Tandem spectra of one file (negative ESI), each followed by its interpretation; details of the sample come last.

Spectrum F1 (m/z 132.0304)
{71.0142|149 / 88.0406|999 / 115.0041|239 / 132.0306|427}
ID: Best structure, with high confidence: Aspartic acid, NC(CC(=O)O)C(=O)O (C4H7NO4, [M-H]-). Likely class: Carboxylic acids and derivatives. Confidence 0.97. It comes off at 11.7 min. Energy setting: 77.
Peak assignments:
- m/z 71.0142 C3H3O2- (CH3NO2 lost)
- m/z 88.0406 C3H6NO2- (CO2 lost)
- m/z 115.0041 C4H3O4- (NH3 lost)
- m/z 132.0306 C4H6NO4- (precursor)
Chance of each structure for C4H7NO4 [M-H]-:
- 0.97 Aspartic acid, NC(CC(=O)O)C(=O)O
- 0.03 not listed

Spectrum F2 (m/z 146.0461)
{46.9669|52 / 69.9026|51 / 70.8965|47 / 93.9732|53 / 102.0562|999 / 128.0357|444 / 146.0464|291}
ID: Likely formula C5H9NO4 ([M-H]-, ion C5H8NO4-). Confidence 0.98. It comes off at 11.7 min. Energy setting: 77.
Peak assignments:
- m/z 102.0562 C4H8NO2- (CO2 lost)
- m/z 128.0357 C5H6NO3- (H2O lost)
- m/z 146.0464 C5H8NO4- (precursor)
Chance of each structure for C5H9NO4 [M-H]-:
- 0.21 glutamic acid, NC(CCC(=O)O)C(=O)O
- 0.05 threo-beta-Methylaspartic acid, CC(C(=O)O)C(N)C(=O)O
- 0.74 not listed

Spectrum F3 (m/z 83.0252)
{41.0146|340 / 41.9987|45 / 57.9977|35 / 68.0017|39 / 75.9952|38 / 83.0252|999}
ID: Likely formula C3H4N2O ([M-H]-, ion C3H3N2O-). Confidence 0.98. It comes off at 11.7 min. Energy setting: 77.
Peak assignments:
- m/z 41.9987 CNO- (C2H3N lost)
- m/z 68.0017 C2N2O-•
- m/z 83.0252 C3H3N2O- (precursor)
Chance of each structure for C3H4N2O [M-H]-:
- 0.37 N-cyanoacetamide, CC(=O)NC#N
- 0.63 not listed

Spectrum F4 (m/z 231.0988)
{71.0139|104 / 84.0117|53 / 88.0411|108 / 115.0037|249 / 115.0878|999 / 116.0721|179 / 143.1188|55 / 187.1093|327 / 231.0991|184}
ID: Ion formula C9H15N2O5-; adduct and structure open. Likely class: Carboxylic acids and derivatives. Confidence 1.00. It comes off at 11.8 min. Energy setting: 77.
Peak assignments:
- m/z 71.0139 C3H3O2- (C6H12N2O3 lost)
- m/z 88.0411 C3H6NO2- (C6H9NO3 lost)
- m/z 115.0037 C4H3O4- (C5H12N2O lost)
- m/z 115.0878 C5H11N2O- (C4H4O4 lost)
- m/z 116.0721 C5H10NO2- (C4H5NO3 lost)
- m/z 143.1188 C7H15N2O- (C2O4 lost)
- m/z 187.1093 C8H15N2O3- (CO2 lost)
- m/z 231.0991 C9H15N2O5- (precursor)

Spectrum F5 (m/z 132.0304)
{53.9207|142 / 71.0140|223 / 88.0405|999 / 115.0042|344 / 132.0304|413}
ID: Best structure, with high confidence: Aspartic acid, NC(CC(=O)O)C(=O)O (C4H7NO4, [M-H]-). Confidence 0.97. It comes off at 11.8 min. Energy setting: 77.
Peak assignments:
- m/z 71.0140 C3H3O2- (CH3NO2 lost)
- m/z 88.0405 C3H6NO2- (CO2 lost)
- m/z 115.0042 C4H3O4- (NH3 lost)
- m/z 132.0304 C4H6NO4- (precursor)
Chance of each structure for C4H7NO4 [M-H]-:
- 0.97 Aspartic acid, NC(CC(=O)O)C(=O)O
- 0.03 not listed

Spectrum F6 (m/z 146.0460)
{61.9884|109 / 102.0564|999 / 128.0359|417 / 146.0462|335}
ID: Ion formula C5H8NO4-; adduct and structure open. Likely class: Carboxylic acids and derivatives. Confidence 1.00. It comes off at 11.8 min. Energy setting: 77.
Peak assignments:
- m/z 102.0564 C4H8NO2- (CO2 lost)
- m/z 128.0359 C5H6NO3- (H2O lost)
- m/z 146.0462 C5H8NO4- (precursor)

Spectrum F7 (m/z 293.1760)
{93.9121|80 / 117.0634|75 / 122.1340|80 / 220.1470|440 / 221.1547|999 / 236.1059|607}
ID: Precursor ion composition C17H25O4-; no structure assigned. It comes off at 11.8 min. Energy setting: 77.
Peak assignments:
- m/z 220.1470 C14H20O2-•
- m/z 221.1547 C14H21O2- (C3H4O2 lost)
- m/z 236.1059 C13H16O4-•

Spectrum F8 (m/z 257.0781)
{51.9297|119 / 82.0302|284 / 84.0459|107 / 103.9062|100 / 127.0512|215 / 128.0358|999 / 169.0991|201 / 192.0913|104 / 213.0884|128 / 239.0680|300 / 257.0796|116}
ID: Ion formula C10H13N2O6-; adduct and structure open. Likely class: Carboxylic acids and derivatives. Confidence 1.00. It comes off at 11.8 min. Energy setting: 77.
Peak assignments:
- m/z 82.0302 C4H4NO- (C6H9NO5 lost)
- m/z 84.0459 C4H6NO- (C6H7NO5 lost)
- m/z 127.0512 C5H7N2O2- (C5H6O4 lost)
- m/z 128.0358 C5H6NO3- (C5H7NO3 lost)
- m/z 169.0991 C8H13N2O2- (C2O4 lost)
- m/z 213.0884 C9H13N2O4- (CO2 lost)
- m/z 239.0680 C10H11N2O5- (H2O lost)
- m/z 257.0796 C10H13N2O6- (precursor)

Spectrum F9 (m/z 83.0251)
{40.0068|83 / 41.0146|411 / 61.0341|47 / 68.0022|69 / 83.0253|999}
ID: Likely formula C3H4N2O ([M-H]-, ion C3H3N2O-). Confidence 0.99. It comes off at 11.8 min. Energy setting: 77.
Peak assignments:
- m/z 68.0022 C2N2O-•
- m/z 83.0253 C3H3N2O- (precursor)
Chance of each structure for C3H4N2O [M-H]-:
- 0.43 N-cyanoacetamide, CC(=O)NC#N
- 0.57 not listed

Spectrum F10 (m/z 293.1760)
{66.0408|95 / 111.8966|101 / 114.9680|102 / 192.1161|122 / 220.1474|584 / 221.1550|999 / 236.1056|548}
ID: Formula only (level 4): ion C17H25O4-; adduct uncertain. It comes off at 11.8 min. Energy setting: 77.
Peak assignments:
- m/z 192.1161 C12H16O2-•
- m/z 220.1474 C14H20O2-•
- m/z 221.1550 C14H21O2- (C3H4O2 lost)
- m/z 236.1056 C13H16O4-•

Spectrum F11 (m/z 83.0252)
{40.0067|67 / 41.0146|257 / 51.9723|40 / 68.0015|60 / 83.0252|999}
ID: Likely formula C3H4N2O ([M-H]-, ion C3H3N2O-). Confidence 0.99. It comes off at 11.9 min. Energy setting: 77.
Peak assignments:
- m/z 68.0015 C2N2O-•
- m/z 83.0252 C3H3N2O- (precursor)
Chance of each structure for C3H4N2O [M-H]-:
- 0.43 N-cyanoacetamide, CC(=O)NC#N
- 0.57 not listed

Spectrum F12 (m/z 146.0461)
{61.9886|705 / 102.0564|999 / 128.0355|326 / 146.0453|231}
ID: Ion formula C5H8NO4-; adduct and structure open. Confidence 1.00. It comes off at 11.9 min. Energy setting: 77.
Peak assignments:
- m/z 102.0564 C4H8NO2- (CO2 lost)
- m/z 128.0355 C5H6NO3- (H2O lost)
- m/z 146.0453 C5H8NO4- (precursor)

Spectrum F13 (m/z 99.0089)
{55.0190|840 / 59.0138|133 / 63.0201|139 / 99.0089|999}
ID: Likely formula C4H4O3 ([M-H]-, ion C4H3O3-). Confidence 0.95. It comes off at 11.9 min. Energy setting: 77.
Peak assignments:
- m/z 55.0190 C3H3O- (CO2 lost)
- m/z 99.0089 C4H3O3- (precursor)
Chance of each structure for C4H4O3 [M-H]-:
- 0.34 Succinic anhydride, O=C1CCC(=O)O1
- 0.66 not listed

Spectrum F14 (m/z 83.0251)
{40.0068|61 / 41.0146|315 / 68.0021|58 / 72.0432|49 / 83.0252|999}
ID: Likely formula C3H4N2O ([M-H]-, ion C3H3N2O-). Confidence 0.98. It comes off at 11.9 min. Energy setting: 77.
Peak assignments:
- m/z 68.0021 C2N2O-•
- m/z 83.0252 C3H3N2O- (precursor)
Chance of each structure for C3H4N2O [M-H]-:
- 0.43 N-cyanoacetamide, CC(=O)NC#N
- 0.57 not listed

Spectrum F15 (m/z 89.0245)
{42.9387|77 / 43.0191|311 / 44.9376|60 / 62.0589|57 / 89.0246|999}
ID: Ion formula C3H5O3-; adduct and structure open. Confidence 1.00. It comes off at 11.9 min. Energy setting: 77.
Peak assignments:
- m/z 43.0191 C2H3O- (CH2O2 lost)
- m/z 89.0246 C3H5O3- (precursor)

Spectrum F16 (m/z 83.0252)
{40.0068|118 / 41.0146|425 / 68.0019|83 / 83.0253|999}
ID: Likely formula C3H4N2O ([M-H]-, ion C3H3N2O-). Confidence 0.99. It comes off at 12.0 min. Energy setting: 77.
Peak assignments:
- m/z 68.0019 C2N2O-•
- m/z 83.0253 C3H3N2O- (precursor)
Chance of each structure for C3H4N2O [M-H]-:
- 0.43 N-cyanoacetamide, CC(=O)NC#N
- 0.57 not listed

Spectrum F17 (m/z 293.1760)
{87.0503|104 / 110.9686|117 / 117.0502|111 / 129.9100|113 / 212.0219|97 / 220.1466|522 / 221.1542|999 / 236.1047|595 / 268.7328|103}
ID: Likely formula C17H26O4 ([M-H]-, ion C17H25O4-). Confidence 0.94. It comes off at 12.0 min. Energy setting: 77.
Peak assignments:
- m/z 220.1466 C14H20O2-•
- m/z 221.1542 C14H21O2- (C3H4O2 lost)
- m/z 236.1047 C13H16O4-•
Chance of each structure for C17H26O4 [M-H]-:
- 0.11 CC(C)(C)C1=CC(O)(CCC(=O)O)C=C(C(C)(C)C)C1=O
- 0.08 (3,5-ditert-butyl-4-hydroxyphenyl) 3-hydroxypropanoate, CC(C)(C)c1cc(OC(=O)CCO)cc(C(C)(C)C)c1O
- 0.81 not listed

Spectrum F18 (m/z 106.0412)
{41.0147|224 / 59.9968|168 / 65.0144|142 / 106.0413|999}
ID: Likely formula C5H5N3 ([M-H]-, ion C5H4N3-). Confidence 0.94. It comes off at 12.1 min. Energy setting: 77.
Peak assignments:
- m/z 65.0144 C3HN2- (C2H3N lost)
- m/z 106.0413 C5H4N3- (precursor)

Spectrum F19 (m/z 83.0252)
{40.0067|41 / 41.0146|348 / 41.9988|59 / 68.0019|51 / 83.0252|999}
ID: Likely formula C3H4N2O ([M-H]-, ion C3H3N2O-). Confidence 0.98. It comes off at 12.1 min. Energy setting: 77.
Peak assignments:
- m/z 41.9988 CNO- (C2H3N lost)
- m/z 68.0019 C2N2O-•
- m/z 83.0252 C3H3N2O- (precursor)
Chance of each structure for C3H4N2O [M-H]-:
- 0.43 N-cyanoacetamide, CC(=O)NC#N
- 0.57 not listed

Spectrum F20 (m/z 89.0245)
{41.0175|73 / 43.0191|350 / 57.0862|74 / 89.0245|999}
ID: Ion formula C3H5O3-; adduct and structure open. Confidence 1.00. It comes off at 12.1 min. Energy setting: 77.
Peak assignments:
- m/z 43.0191 C2H3O- (CH2O2 lost)
- m/z 89.0245 C3H5O3- (precursor)

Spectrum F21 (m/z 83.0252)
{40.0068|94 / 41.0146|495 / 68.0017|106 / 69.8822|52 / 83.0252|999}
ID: Likely formula C3H4N2O ([M-H]-, ion C3H3N2O-). Confidence 0.99. It comes off at 12.2 min. Energy setting: 77.
Peak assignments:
- m/z 68.0017 C2N2O-•
- m/z 83.0252 C3H3N2O- (precursor)
Chance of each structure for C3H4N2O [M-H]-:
- 0.43 N-cyanoacetamide, CC(=O)NC#N
- 0.57 not listed

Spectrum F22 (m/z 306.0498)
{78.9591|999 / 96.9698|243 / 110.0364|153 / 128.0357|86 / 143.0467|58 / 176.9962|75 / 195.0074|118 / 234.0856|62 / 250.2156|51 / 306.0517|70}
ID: Neutral formula C9H14N3O7P ([M-H]-); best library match 2'-deoxycytidine 5'-monophosphate, SMILES Nc1ccn(C2CC(O)C(COP(=O)(O)O)O2)c(=O)n1. It comes off at 12.2 min. Energy setting: 77.
Peak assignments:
- m/z 78.9591 O3P- metaphosphate
- m/z 96.9698 H2O4P- dihydrogen phosphate
- m/z 110.0364 C4H4N3O- (C5H9O6P lost)
- m/z 176.9962 C5H6O5P- (C4H7N3O2 lost)
- m/z 195.0074 C5H8O6P- (C4H5N3O lost)
- m/z 306.0517 C9H13N3O7P- (precursor)

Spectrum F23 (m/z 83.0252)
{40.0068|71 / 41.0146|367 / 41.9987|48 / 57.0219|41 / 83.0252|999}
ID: Likely formula C3H4N2O ([M-H]-, ion C3H3N2O-). Confidence 0.98. It comes off at 12.2 min. Energy setting: 77.
Peak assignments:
- m/z 41.9987 CNO- (C2H3N lost)
- m/z 83.0252 C3H3N2O- (precursor)
Chance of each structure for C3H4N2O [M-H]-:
- 0.32 N-cyanoacetamide, CC(=O)NC#N
- 0.68 not listed

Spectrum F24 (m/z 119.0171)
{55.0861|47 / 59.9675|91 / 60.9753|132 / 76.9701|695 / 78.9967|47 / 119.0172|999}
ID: Tentative composition C4H7O2S-. Likely class: Sulfonyls. Confidence 0.51. It comes off at 12.2 min. Energy setting: 77.
Peak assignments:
- m/z 60.9753 CHOS- (C3H6O lost)
- m/z 76.9701 CHO2S- (C3H6 lost)
- m/z 119.0172 C4H7O2S- (precursor)

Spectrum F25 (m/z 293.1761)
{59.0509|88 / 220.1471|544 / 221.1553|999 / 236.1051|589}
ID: Likely formula C17H26O4 ([M-H]-, ion C17H25O4-). Confidence 0.97. It comes off at 12.3 min. Energy setting: 77.
Peak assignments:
- m/z 59.0509 C3H7O-
- m/z 220.1471 C14H20O2-•
- m/z 221.1553 C14H21O2- (C3H4O2 lost)
- m/z 236.1051 C13H16O4-•
Chance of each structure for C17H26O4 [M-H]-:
- 0.36 CC(C)(C)C1=CC(O)(CCC(=O)O)C=C(C(C)(C)C)C1=O
- 0.04 CCOC(=O)C1=CC(O)(C(C)(C)C)C(=O)C(C(C)(C)C)=C1
- 0.04 (3,5-ditert-butyl-4-hydroxyphenyl) 3-hydroxypropanoate, CC(C)(C)c1cc(OC(=O)CCO)cc(C(C)(C)C)c1O
- 0.56 not listed

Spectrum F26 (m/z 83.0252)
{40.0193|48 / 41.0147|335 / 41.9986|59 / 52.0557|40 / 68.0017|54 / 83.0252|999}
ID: Likely formula C3H4N2O ([M-H]-, ion C3H3N2O-). Confidence 0.96. It comes off at 12.3 min. Energy setting: 77.
Peak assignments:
- m/z 40.0193 C2H2N- (HNCO lost)
- m/z 41.9986 CNO- (C2H3N lost)
- m/z 68.0017 C2N2O-•
- m/z 83.0252 C3H3N2O- (precursor)
Chance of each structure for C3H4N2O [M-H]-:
- 0.31 N-cyanoacetamide, CC(=O)NC#N
- 0.69 not listed

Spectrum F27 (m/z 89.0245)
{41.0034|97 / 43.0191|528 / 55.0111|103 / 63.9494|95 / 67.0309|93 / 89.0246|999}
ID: Ion formula C3H5O3-; adduct and structure open. Confidence 1.00. It comes off at 12.3 min. Energy setting: 77.
Peak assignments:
- m/z 41.0034 C2HO- (CH4O2 lost)
- m/z 43.0191 C2H3O- (CH2O2 lost)
- m/z 89.0246 C3H5O3- (precursor)

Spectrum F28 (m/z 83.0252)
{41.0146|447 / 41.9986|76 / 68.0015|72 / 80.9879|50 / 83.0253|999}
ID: Likely formula C3H4N2O ([M-H]-, ion C3H3N2O-). Confidence 0.99. It comes off at 12.4 min. Energy setting: 77.
Peak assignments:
- m/z 41.9986 CNO- (C2H3N lost)
- m/z 68.0015 C2N2O-•
- m/z 83.0253 C3H3N2O- (precursor)
Chance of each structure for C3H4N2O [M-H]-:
- 0.37 N-cyanoacetamide, CC(=O)NC#N
- 0.63 not listed

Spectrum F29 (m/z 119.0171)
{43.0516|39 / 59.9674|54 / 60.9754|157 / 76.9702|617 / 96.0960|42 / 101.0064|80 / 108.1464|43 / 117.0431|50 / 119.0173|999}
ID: Tentative composition C4H7O2S-. Confidence 0.51. It comes off at 12.4 min. Energy setting: 77.
Peak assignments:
- m/z 60.9754 CHOS- (C3H6O lost)
- m/z 76.9702 CHO2S- (C3H6 lost)
- m/z 101.0064 C4H5OS- (H2O lost)
- m/z 119.0173 C4H7O2S- (precursor)

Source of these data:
Instrument: Thermo Orbitrap Exploris 240
Sample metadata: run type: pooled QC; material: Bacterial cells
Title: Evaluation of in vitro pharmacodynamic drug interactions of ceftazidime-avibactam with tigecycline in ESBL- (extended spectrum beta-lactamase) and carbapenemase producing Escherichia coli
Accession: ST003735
